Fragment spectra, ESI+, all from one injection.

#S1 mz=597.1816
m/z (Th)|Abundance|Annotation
127.039|13|C6H7O3+
147.044|25|C9H7O2+
296.113|5|
303.050|100|C15H11O7+
309.097|3|
Annotation: The ion is C27H33O15+. Likely class: Flavonoids. tR 257 s.
Ranked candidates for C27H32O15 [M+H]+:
CCC(O)C(O)C(O)COCC1OC(Oc2c(-c3ccc(O)c(O)c3)oc3cc(O)cc(O)c3c2=O)C(O)C(O)C1O (0.31)
other (0.69)

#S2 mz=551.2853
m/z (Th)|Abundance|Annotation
71.050|44|C4H7O+
85.029|85|C4H5O2+
129.055|47|C6H9O3+
147.065|8|C6H11O4+
199.148|7|C15H19+
213.164|10|C16H21+
217.158|8|C15H21O+
231.174|8|C16H23O+
237.163|7|C18H21+
255.174|7|C18H23O+
303.049|8|C15H11O7+
323.200|9|C22H27O2+
333.184|34|
351.195|92|
369.206|100|C23H29O4+
377.232|13|C22H33O5+
387.216|33|C23H31O5+
551.287|55|C29H43O10+ (precursor)
Annotation: Ion C29H43O10+, likely [M+H]+ of C29H42O10; structure open. tR 261 s.
Ranked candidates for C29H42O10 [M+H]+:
Aspecioside, CC1OC(OC2CCC3(C)C(C2)CC2OC24C3CC(O)C2(C)C(C3=CC(=O)OC3)CCC24O)C(O)C(O)C1O (0.11)
Convallatoxin, CC1OC(OC2CCC3(C=O)C4CCC5(C)C(C6=CC(=O)OC6)CCC5(O)C4CCC3(O)C2)C(O)C(O)C1O (0.05)
Adonitoxin, CC1OC(OC2CCC3(C=O)C(CCC4C3CCC3(C)C(C5=CC(=O)OC5)C(O)CC43O)C2)C(O)C(O)C1O (0.04)
other (0.80)

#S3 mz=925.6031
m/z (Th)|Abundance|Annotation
81.071|6|C6H9+
99.081|16|C6H11O+
125.096|8|C8H13O+
127.112|4|
143.107|11|C8H15O2+
283.169|7|C19H23O2+
299.165|4|C19H23O3+
301.180|100|C19H25O3+
303.195|17|C19H27O3+
329.211|8|C21H29O3+
353.211|9|C23H29O3+
409.274|36|C27H37O3+
427.284|47|C27H39O4+
445.295|14|C27H41O5+
463.305|48|C27H43O6+
Annotation: The ion is C54H85O12+. Likely class: Steroids and steroid derivatives. tR 261 s.
Ranked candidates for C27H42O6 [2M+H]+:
CC(C)(O)CCC(O)C(C)(O)C1CCC2C3=CC(=O)C4CC(O)C(O)CC4(C)C3=CCC21C (0.19)
shidasterone, CC1(C)CCC(C(C)(O)C2CCC3(O)C4=CC(=O)C5CC(O)C(O)CC5(C)C4CCC23C)O1 (0.09)
CC(C)(O)CCC(O)C(C)(O)C1CCC2(O)C3=CC(=O)C4CC=C(O)CC4(C)C3CCC12C (0.07)
other (0.65)

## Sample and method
Species: Gaultheria procumbens
Acquired on: Orbitrap Fusion
Setting: botanical garden, adult live plants
Material: stem
Study: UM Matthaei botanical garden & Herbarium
Tags: Plant peptides
